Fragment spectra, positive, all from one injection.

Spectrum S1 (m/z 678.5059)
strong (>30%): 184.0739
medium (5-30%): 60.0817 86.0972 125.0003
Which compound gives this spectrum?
Fragments are those of a phosphatidylcholine. Mass fits PC 28:0, C36H72NO8P, as [M+H]+. Sum composition; the individual chains are not resolved. It comes off at 3.6 min.
Peaks: 60.0817 C3H10N+; 86.0972 C5H12N+; 125.0003 C2H6O4P+; 184.0739 C5H15NO4P+

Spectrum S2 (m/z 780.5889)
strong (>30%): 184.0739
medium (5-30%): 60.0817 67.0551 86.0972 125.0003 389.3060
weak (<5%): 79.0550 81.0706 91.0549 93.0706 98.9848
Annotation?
Best ion formula, uncertain: C45H83NO7P+. Class: Glycerophospholipids. Confidence 0.88. It comes off at 3.6 min.
Peaks: 60.0817 C3H10N+; 67.0551 C5H7+; 81.0706 C6H9+; 86.0972 C5H12N+; 125.0003 C2H6O4P+; 184.0739 C5H15NO4P+; 389.3060 C25H41O3+

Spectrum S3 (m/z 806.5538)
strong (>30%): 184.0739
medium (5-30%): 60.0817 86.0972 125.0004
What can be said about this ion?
The ion is C42H81NO11P+. Class: Glycerophospholipids. Confidence 0.96. It comes off at 3.6 min.
Peaks: 60.0817 C3H10N+; 86.0972 C5H12N+; 125.0004 C2H6O4P+; 184.0739 C5H15NO4P+

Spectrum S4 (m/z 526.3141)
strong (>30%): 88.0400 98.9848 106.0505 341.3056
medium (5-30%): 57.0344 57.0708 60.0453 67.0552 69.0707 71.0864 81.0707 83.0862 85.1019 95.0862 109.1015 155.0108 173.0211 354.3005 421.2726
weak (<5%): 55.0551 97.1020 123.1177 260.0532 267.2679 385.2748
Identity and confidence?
Lipid LPS 18:0 (C24H48NO9P, [M+H]+); chains and positions are not fixed. Confidence 0.95. It comes off at 3.5 min.
Peaks: 57.0344 C3H5O+; 57.0708 C4H9+; 60.0453 C2H6NO+; 67.0552 C5H7+; 69.0707 C5H9+; 71.0864 C5H11+; 81.0707 C6H9+; 83.0862 C6H11+; 85.1019 C6H13+; 88.0400 C3H6NO2+; 95.0862 C7H11+; 97.1020 C7H13+; 98.9848 H4O4P+; 106.0505 C3H8NO3+; 109.1015 C8H13+; 155.0108 C3H8O5P+; 173.0211 C3H10O6P+; 341.3056 C21H41O3+; 421.2726 C21H42O6P+

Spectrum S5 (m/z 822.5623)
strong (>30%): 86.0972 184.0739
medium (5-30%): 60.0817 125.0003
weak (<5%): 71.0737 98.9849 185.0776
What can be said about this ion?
Ion C46H81NO9P+, likely [M+H]+ of C46H80NO9P; structure open. Class: Glycerophospholipids. Confidence 0.91. It comes off at 3.4 min.
Peaks: 60.0817 C3H10N+; 86.0972 C5H12N+; 125.0003 C2H6O4P+; 184.0739 C5H15NO4P+

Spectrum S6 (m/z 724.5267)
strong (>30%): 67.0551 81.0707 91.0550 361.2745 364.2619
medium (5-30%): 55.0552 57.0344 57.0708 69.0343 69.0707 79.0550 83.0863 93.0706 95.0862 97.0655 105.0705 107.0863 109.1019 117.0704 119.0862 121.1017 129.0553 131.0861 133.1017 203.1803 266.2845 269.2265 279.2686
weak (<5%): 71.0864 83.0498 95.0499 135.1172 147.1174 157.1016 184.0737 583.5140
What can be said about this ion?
The ion is C41H75NO7P+. Class: Glycerophospholipids. Confidence 1.00. It comes off at 3.6 min.
Peaks: 55.0552 C4H7+; 57.0344 C3H5O+; 57.0708 C4H9+; 67.0551 C5H7+; 69.0343 C4H5O+; 69.0707 C5H9+; 71.0864 C5H11+; 79.0550 C6H7+; 81.0707 C6H9+; 83.0498 C5H7O+; 83.0863 C6H11+; 91.0550 C7H7+; 93.0706 C7H9+; 95.0499 C6H7O+; 95.0862 C7H11+; 97.0655 C6H9O+; 105.0705 C8H9+; 107.0863 C8H11+; 109.1019 C8H13+; 117.0704 C9H9+; 119.0862 C9H11+; 121.1017 C9H13+; 129.0553 C6H9O3+; 131.0861 C10H11+; 133.1017 C10H13+; 135.1172 C10H15+; 147.1174 C11H15+; 184.0737 C5H15NO4P+; 203.1803 C15H23+; 361.2745 C23H37O3+; 364.2619 C18H39NO4P+; 583.5140 C39H67O3+

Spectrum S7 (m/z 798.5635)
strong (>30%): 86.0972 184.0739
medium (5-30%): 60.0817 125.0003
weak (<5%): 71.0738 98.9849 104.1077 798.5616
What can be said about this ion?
Lipid PC 36:4;O (C44H80NO9P, [M+H]+); chains and positions are not fixed. Confidence 0.95. It comes off at 3.6 min.
Peaks: 60.0817 C3H10N+; 86.0972 C5H12N+; 125.0003 C2H6O4P+; 184.0739 C5H15NO4P+; 798.5616 C44H81NO9P+ (precursor)

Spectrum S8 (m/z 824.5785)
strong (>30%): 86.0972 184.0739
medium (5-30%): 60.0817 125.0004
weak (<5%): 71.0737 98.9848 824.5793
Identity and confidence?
Lipid PC 38:5;O (C46H82NO9P, [M+H]+); chains and positions are not fixed. Confidence 0.94. It comes off at 3.6 min.
Peaks: 60.0817 C3H10N+; 86.0972 C5H12N+; 125.0004 C2H6O4P+; 184.0739 C5H15NO4P+; 824.5793 C46H83NO9P+ (precursor)

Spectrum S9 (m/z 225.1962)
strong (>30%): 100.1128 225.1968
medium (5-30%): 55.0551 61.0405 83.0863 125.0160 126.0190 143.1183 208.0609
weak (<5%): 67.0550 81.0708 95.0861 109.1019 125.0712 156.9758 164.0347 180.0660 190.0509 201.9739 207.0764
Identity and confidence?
[M+H]+ of C13H24N2O: Dicyclohexylurea, O=C(NC1CCCCC1)NC1CCCCC1. Class: Organic carbonic acids and derivatives. Confidence 0.93. It comes off at 3.4 min.
Peaks: 55.0551 C4H7+; 67.0550 C5H7+; 81.0708 C6H9+; 83.0863 C6H11+ (*C1CCCCC1); 95.0861 C7H11+; 100.1128 C6H14N+ (*NC1CCCCC1); 109.1019 C8H13+; 125.0712 C6H9N2O+; 143.1183 C7H15N2O+ (*NC(=O)NC1CCCCC1); 225.1968 C13H25N2O+ (precursor)
Possible structures for C13H24N2O [M+H]+ (probability): Dicyclohexylurea, O=C(NC1CCCCC1)NC1CCCCC1 93%; none of these 7%

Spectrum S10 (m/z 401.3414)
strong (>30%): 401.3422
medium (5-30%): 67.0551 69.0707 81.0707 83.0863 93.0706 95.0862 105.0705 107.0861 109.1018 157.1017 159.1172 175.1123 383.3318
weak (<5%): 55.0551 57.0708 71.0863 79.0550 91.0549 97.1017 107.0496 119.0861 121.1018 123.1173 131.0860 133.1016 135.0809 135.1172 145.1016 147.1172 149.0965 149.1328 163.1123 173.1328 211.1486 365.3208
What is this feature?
Ion C27H45O2+, likely [M+H]+ of C27H44O2; structure open. Confidence 0.93. It comes off at 3.4 min.
Peaks: 55.0551 C4H7+; 57.0708 C4H9+; 67.0551 C5H7+; 69.0707 C5H9+; 71.0863 C5H11+; 79.0550 C6H7+; 81.0707 C6H9+; 83.0863 C6H11+; 91.0549 C7H7+; 93.0706 C7H9+; 95.0862 C7H11+; 97.1017 C7H13+; 105.0705 C8H9+; 107.0496 C7H7O+; 107.0861 C8H11+; 109.1018 C8H13+; 119.0861 C9H11+; 121.1018 C9H13+; 123.1173 C9H15+; 131.0860 C10H11+; 133.1016 C10H13+; 135.0809 C9H11O+; 135.1172 C10H15+; 145.1016 C11H13+; 147.1172 C11H15+; 149.0965 C10H13O+; 149.1328 C11H17+; 157.1017 C12H13+; 159.1172 C12H15+; 163.1123 C11H15O+; 173.1328 C13H17+; 175.1123 C12H15O+; 211.1486 C16H19+; 383.3318 C27H43O+ loss of H2O; 401.3422 C27H45O2+ (precursor)
Possible structures for C27H44O2 [M+H]+ (probability): 7-Oxocholesterol, CC(C)CCCC(C)C1CCC2C3C(=O)C=C4CC(O)CCC4(C)C3CCC12C 30%; 7-Dehydrocholesterol 5,6-oxide, CC(C)CCCC(C)C1CCC2C3=CC4OC45CC(O)CCC5(C)C3CCC21C 8%; C=C1CC(O)C(O)CC1=CC=C1CCCC2(C)C1CCC2C(C)CCCC(C)C 6%; alfacalcidol, C=C1C(=CC=C2CCCC3(C)C2CCC3C(C)CCCC(C)C)CC(O)CC1O 6%; CC(C)CCCC(C)C1CCC2C3CC(=O)C4C(=O)CCCC4(C)C3CCC12C 4%; none of these 46%

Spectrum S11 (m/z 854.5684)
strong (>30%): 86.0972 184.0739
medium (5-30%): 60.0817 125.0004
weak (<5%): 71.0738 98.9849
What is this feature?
Fragments are those of a phosphatidylcholine. Mass fits PC 42:10, C50H80NO8P, as [M+H]+. It comes off at 3.6 min.
Peaks: 60.0817 C3H10N+; 86.0972 C5H12N+; 125.0004 C2H6O4P+; 184.0739 C5H15NO4P+

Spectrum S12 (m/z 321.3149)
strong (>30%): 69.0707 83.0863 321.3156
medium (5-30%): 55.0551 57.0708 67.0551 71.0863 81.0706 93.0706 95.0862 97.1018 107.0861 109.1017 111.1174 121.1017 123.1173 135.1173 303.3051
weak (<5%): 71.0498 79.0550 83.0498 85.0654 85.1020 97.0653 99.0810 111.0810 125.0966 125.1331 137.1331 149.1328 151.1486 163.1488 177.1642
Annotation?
The ion is C22H41O+. Class: Fatty Acyls. Confidence 1.00. It comes off at 3.5 min.
Peaks: 55.0551 C4H7+; 57.0708 C4H9+; 67.0551 C5H7+; 69.0707 C5H9+; 71.0498 C4H7O+; 71.0863 C5H11+; 79.0550 C6H7+; 81.0706 C6H9+; 83.0863 C6H11+; 85.0654 C5H9O+; 85.1020 C6H13+; 93.0706 C7H9+; 95.0862 C7H11+; 97.0653 C6H9O+; 97.1018 C7H13+; 107.0861 C8H11+; 109.1017 C8H13+; 111.0810 C7H11O+; 111.1174 C8H15+; 121.1017 C9H13+; 123.1173 C9H15+; 125.1331 C9H17+; 135.1173 C10H15+; 137.1331 C10H17+; 149.1328 C11H17+; 151.1486 C11H19+; 163.1488 C12H19+; 321.3156 C22H41O+ (precursor)

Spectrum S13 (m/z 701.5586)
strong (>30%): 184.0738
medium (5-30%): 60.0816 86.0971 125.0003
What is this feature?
Level 3: SM 34:2;O2 | C39H77N2O6P | [M+H]+. Only the total of carbons and double bonds is known. It comes off at 3.5 min.
Peaks: 60.0816 C3H10N+; 86.0971 C5H12N+; 125.0003 C2H6O4P+; 184.0738 C5H15NO4P+

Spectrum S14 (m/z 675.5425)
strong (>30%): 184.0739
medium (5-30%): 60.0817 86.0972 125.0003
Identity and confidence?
Fragments are those of a sphingomyelin. Mass fits SM 32:1;O2, C37H75N2O6P, as [M+H]+. It comes off at 3.5 min.
Peaks: 60.0817 C3H10N+; 86.0972 C5H12N+; 125.0003 C2H6O4P+; 184.0739 C5H15NO4P+

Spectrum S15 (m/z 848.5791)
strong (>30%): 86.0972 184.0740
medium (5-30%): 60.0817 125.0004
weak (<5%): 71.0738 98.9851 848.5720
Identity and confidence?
Ion C48H83NO9P+, likely [M+H]+ of C48H82NO9P; structure open. Class: Glycerophospholipids. Confidence 0.95. It comes off at 3.6 min.
Peaks: 60.0817 C3H10N+; 86.0972 C5H12N+; 125.0004 C2H6O4P+; 184.0740 C5H15NO4P+

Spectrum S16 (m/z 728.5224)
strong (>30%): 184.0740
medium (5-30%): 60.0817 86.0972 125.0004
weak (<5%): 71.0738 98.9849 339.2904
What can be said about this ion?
[M+H]+ of PC 32:3, C40H74NO8P (rule-based lipid annotation). Only the total of carbons and double bonds is known. It comes off at 3.6 min.
Peaks: 60.0817 C3H10N+; 86.0972 C5H12N+; 125.0004 C2H6O4P+; 184.0740 C5H15NO4P+; 339.2904 C21H39O3+

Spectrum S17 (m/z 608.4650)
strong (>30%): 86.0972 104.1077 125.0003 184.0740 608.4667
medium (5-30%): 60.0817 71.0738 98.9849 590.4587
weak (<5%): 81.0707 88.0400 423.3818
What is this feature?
Level 3: LPC 24:0 | C32H66NO7P | [M+H]+. The spectrum gives chain length, not branching or attachment site. It comes off at 3.4 min.
Peaks: 60.0817 C3H10N+; 86.0972 C5H12N+; 88.0400 C3H6NO2+; 98.9849 H4O4P+; 104.1077 C5H14NO+; 125.0003 C2H6O4P+; 184.0740 C5H15NO4P+; 590.4587 C32H65NO6P+ loss of H2O; 608.4667 C32H67NO7P+ (precursor)

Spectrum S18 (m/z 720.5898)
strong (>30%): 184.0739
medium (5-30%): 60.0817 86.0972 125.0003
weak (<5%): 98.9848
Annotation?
Lipid: PC O-32:0 (C40H82NO7P, [M+H]+). Only the total of carbons and double bonds is known. It comes off at 3.5 min.
Peaks: 60.0817 C3H10N+; 86.0972 C5H12N+; 125.0003 C2H6O4P+; 184.0739 C5H15NO4P+

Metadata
Acquired on: Q Exactive Plus
Preparation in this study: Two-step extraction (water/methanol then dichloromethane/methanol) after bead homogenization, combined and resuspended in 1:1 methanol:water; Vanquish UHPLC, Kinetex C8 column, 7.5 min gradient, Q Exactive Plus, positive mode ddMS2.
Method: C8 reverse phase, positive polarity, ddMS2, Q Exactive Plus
Run type: pooled QC
Data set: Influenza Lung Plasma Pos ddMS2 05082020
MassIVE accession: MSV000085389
